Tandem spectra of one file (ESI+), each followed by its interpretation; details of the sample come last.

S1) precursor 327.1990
89.0591	999	C4H9O2+
107.0699	36
133.0850	596	C6H13O3+
147.0432	31
177.1108	117	C8H17O4+
262.8779	33
327.1995	92	C14H31O8+ (precursor)
Annotation: Composition C14H31O8+; not identified further. Likely class: Organooxygen compounds. Observed at 1.7 min.

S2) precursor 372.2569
87.0433	38
89.0592	999	C4H9O2+
129.9801	30
133.0851	899	C6H13O3+
157.9417	30
177.1107	290	C8H17O4+
221.1360	35
239.1473	63	C10H23O6+
283.1736	56	C12H27O7+
288.2327	30
327.1995	855	C14H31O8+
372.2563	184	C16H38NO8+ (precursor)
Annotation: Ion C16H38NO8+, likely [M+NH4]+ of C16H34O8; structure open. Likely class: Organooxygen compounds. Observed at 1.7 min.
Structure candidates for C16H34O8 [M+NH4]+, most likely first: CCOCCOCCOCCOCCOCCOCCOCCO 0.20; none of these 0.80

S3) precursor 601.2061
107.0484	577	C7H7O+
171.0618	39
203.0511	774	C6H12NaO6+
333.1134	999	C12H22NaO9+
495.1670	50
601.2062	629	C25H38NaO15+ (precursor)
Annotation: Ion C25H38NaO15+, likely [M+Na]+ of C25H38O15; structure open. Likely class: Organooxygen compounds. Observed at 1.8 min.
Structure candidates for C25H38O15 [M+Na]+, most likely first: CCC(C)(OC1OC(CO)C(O)C(O)C1O)C(O)C(=O)OCc1ccc(OC2OC(CO)C(O)C(O)C2O)cc1 (in silico) 0.11; CCC(C)(O)C(OC1OC(CO)C(O)C(O)C1O)C(=O)OCc1ccc(OC2OC(CO)C(O)C(O)C2O)cc1 (in silico) 0.03; none of these 0.86

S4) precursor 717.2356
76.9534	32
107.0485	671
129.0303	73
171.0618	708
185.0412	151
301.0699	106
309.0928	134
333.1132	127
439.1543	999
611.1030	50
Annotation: Unknown. Observed at 1.8 min.

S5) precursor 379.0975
172.2123	46
174.1804	48
177.9645	46
180.9155	48
185.0406	685	C6H10NaO5+
209.0468	253
217.0455	219	C10H10NaO4+
243.2857	44
293.1382	98
379.0971	999	C16H20NaO9+ (precursor)
Annotation: Ion C16H20NaO9+, likely [M+Na]+ of C16H20O9; structure open. Observed at 1.9 min.
Structure candidates for C16H20O9 [M+Na]+, most likely first: Feruloyl Hexoside, COc1cc(C=CC(=O)OC2OC(CO)C(O)C(O)C2O)ccc1O 0.07; COc1cc(C=CC(=O)O)ccc1OC1OC(CO)C(O)C(O)C1O 0.03; none of these 0.90

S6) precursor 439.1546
107.0485	999	C7H7O+
129.0300	54	C7H6NaO+
171.0617	701	C6H12NaO4+
185.0408	143	C6H10NaO5+
309.0924	120	C13H18NaO7+
333.1133	75	C12H22NaO9+
377.1544	36
439.1550	461	C19H28NaO10+ (precursor)
Annotation: Composition C19H28NaO10+; not identified further. Likely class: Organooxygen compounds. Observed at 1.9 min.

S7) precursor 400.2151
81.0331	34
85.0279	999	C4H5O2+
87.0435	41	C4H7O2+
91.0384	63	C3H7O3+
97.0277	582	C5H5O2+
99.0433	44	C5H7O2+
103.0382	36
109.0277	91	C6H5O2+
115.0381	362	C5H7O3+
127.0380	480	C6H7O3+
133.0486	421	C5H9O4+
145.0485	894	C6H9O4+
150.0750	36
163.0589	251	C6H11O5+
193.0480	32
223.0584	65
241.0688	86
251.1470	61	C11H23O6+
259.0794	112
295.1004	44
Annotation: Ion C16H34NO10+, likely [M+NH4]+ of C16H30O10; structure open. Likely class: Fatty Acyls. Observed at 1.9 min.
Structure candidates for C16H30O10 [M+NH4]+, most likely first: CC(C)CCOC1OC(COC2OCC(O)C(O)C2O)C(O)C(O)C1O 0.13; CCCCCOC1OC(COC2OCC(O)C(O)C2O)C(O)C(O)C1O (in silico) 0.07; none of these 0.80

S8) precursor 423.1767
78.0372	59	C2H8NS+
85.0282	37
99.0550	31
102.0366	146	C4H8NS+
103.0383	84	C4H7O3+
114.0365	30
120.0473	50	C4H10NOS+
126.0541	107	C6H8NO2+
127.0388	37
131.0628	133	C5H11N2S+
132.0469	101	C5H10NOS+
149.0734	718	C5H13N2OS+
154.0858	56	C8H12NO2+
159.0579	32
175.0533	56
180.0643	210	C9H10NO3+
198.0746	70	C9H12NO4+
216.0853	43	C9H14NO5+
231.1158	37
261.1263	53
275.1053	38
293.1146	999	C11H21N2O5S+
405.1661	396	C17H29N2O7S+
Annotation: Ion C17H31N2O8S+, likely [M+H]+ of C17H30N2O8S; structure open. Observed at 1.9 min.
Structure candidates for C17H30N2O8S [M+H]+, most likely first: CC(C)(CO)C(O)C(=O)NCCC(=O)NCCSC(=O)CC(O)CCC(=O)O 0.11; CC(O)(CC(=O)O)CC(=O)SCCNC(=O)CCNC(=O)C(O)C(C)(C)CO (in silico) 0.05; none of these 0.84

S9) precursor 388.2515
87.0435	39
89.0591	999	C4H9O2+ (*CCOCCO)
133.0850	706	C6H13O3+ (*CCOCCOCCO)
177.1109	213	C8H17O4+ (*CCOCCOCCOCCO)
283.1730	39
327.1980	31
371.2250	308	C16H35O9+
Annotation: C16H34O9, seen as [M+NH4]+; assigned to Octaethylene glycol, OCCOCCOCCOCCOCCOCCOCCOCCO. Likely class: Organooxygen compounds. Observed at 1.9 min.
Structure candidates for C16H34O9 [M+NH4]+, most likely first: Octaethylene glycol, OCCOCCOCCOCCOCCOCCOCCOCCO 0.91; none of these 0.09

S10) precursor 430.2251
85.0278	575	C4H5O2+
87.0435	81	C4H7O2+
97.0278	731	C5H5O2+
103.0383	55	C4H7O3+
115.0383	327	C5H7O3+
119.1059	999	C6H15O2+
127.0379	350	C6H7O3+
133.0485	520	C5H9O4+
145.0486	430	C6H9O4+
163.0590	72	C6H11O5+
223.0585	83	C11H11O5+
241.0688	105
251.1464	73	C11H23O6+
259.0800	207
295.0993	68
388.2809	53
Annotation: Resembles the [M+NH4]+ spectrum of 3-Hexenylvicianoside (CCC=CCCOC1OC(COC2OCC(O)C(O)C2O)C(O)C(O)C1O, m/z 412.2177); the precursor differs by +H2O. That gives C17H36NO11+. The link is tentative. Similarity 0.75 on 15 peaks. Observed at 1.9 min.

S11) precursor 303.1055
81.0331	40
99.0434	999	C5H7O2+
127.0381	135	C6H7O3+
145.0485	442	C6H9O4+
187.0588	228	C8H11O5+
303.1055	120	C13H19O8+ (precursor)
Annotation: Composition C13H19O8+; not identified further. Observed at 2.0 min.

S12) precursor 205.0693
81.0331	414	C5H5O+
85.0279	999	C4H5O2+
97.0278	303	C5H5O2+
99.0434	144	C5H7O2+
103.0382	55	C4H7O3+
109.0277	386	C6H5O2+
127.0380	534	C6H7O3+
145.0485	61	C6H9O4+
187.0587	113	C8H11O5+
Annotation: Composition C8H13O6+; not identified further. Observed at 2.0 min.

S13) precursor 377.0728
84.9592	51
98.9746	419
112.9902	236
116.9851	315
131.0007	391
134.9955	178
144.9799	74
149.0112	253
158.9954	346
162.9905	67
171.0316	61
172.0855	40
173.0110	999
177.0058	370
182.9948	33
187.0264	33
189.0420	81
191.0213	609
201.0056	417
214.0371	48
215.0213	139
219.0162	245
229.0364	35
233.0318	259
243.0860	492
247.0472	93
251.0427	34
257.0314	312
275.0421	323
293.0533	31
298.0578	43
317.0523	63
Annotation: Unassigned. Observed at 2.1 min.

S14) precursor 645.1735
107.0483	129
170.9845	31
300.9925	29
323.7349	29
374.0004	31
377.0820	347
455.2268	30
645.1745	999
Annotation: Not annotated. Observed at 2.1 min.

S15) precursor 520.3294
87.0435	103	C4H7O2+
89.0592	999	C4H9O2+ (*CCOCCO)
107.0483	35
131.0695	37	C6H11O3+
133.0850	653	C6H13O3+ (*CCOCCOCCO)
177.1110	208	C8H17O4+ (*CCOCCOCCOCCO)
503.3030	131	C22H47O12+
Annotation: undecaethylene glycol, C22H46O12, [M+NH4]+, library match (level 2). SMILES OCCOCCOCCOCCOCCOCCOCCOCCOCCOCCOCCO. (Organooxygen compounds). Observed at 2.3 min.

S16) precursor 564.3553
87.0435	82	C4H7O2+
89.0591	999	C4H9O2+ (*CCOCCO)
131.0692	35	C6H11O3+
133.0850	672	C6H13O3+ (*CCOCCOCCO)
177.1108	195	C8H17O4+ (*CCOCCOCCOCCO)
221.1373	38	C10H21O5+ (*CCOCCOCCOCCOCCO)
547.3271	100
Annotation: C24H50O13, seen as [M+NH4]+. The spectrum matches dodecaethylene glycol, OCCOCCOCCOCCOCCOCCOCCOCCOCCOCCOCCOCCO (MSI level 2). Belongs to Organooxygen compounds. Observed at 2.4 min.

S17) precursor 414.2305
81.0334	37
85.0279	999	C4H5O2+
91.0384	93	C3H7O3+
97.0278	612	C5H5O2+
99.0433	46	C5H7O2+
103.0386	37
109.0274	76	C6H5O2+
115.0382	414	C5H7O3+
127.0380	491	C6H7O3+
133.0486	396	C5H9O4+
145.0486	780	C6H9O4+
163.0589	215	C6H11O5+
191.7746	30
223.0581	42	C11H11O5+
241.0688	101
259.0800	102
265.1621	36
277.0913	31
295.1006	44
410.9540	30
Annotation: Ion C17H36NO10+, likely [M+NH4]+ of C17H32O10; structure open. Likely class: Fatty Acyls. Observed at 2.4 min.
Structure candidates for C17H32O10 [M+NH4]+, most likely first: hexyl 6-O-pentopyranosylhexopyranoside, CCCCCCOC1OC(COC2OCC(O)C(O)C2O)C(O)C(O)C1O 0.42; 1-Hexanol arabinosylglucoside, CCCCCCOC1OC(COC2OC(CO)C(O)C2O)C(O)C(O)C1O 0.09; none of these 0.49

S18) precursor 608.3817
87.0439	101	C4H7O2+
89.0592	999	C4H9O2+
133.0851	647	C6H13O3+
175.0961	54
177.1107	181	C8H17O4+
221.1388	38
591.3533	85	C26H55O14+
595.3109	37
Annotation: [M+NH4]+ of C26H54O14. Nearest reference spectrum HO-PEG13-OH, OCCOCCOCCOCCOCCOCCOCCOCCOCCOCCOCCOCCOCCO; the fit is partial, so an isomer is as likely. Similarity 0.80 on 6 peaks. Observed at 2.5 min.

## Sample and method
Organism or sample type: Cucumis melo
MS platform: Q Exactive
Sample: treatment: TasA; material: seed radicle
Study: Bacterized roots 3 (missing samples)
Keywords: roots, non-targeted metabolomics, roote-microbe-interaction
Accession: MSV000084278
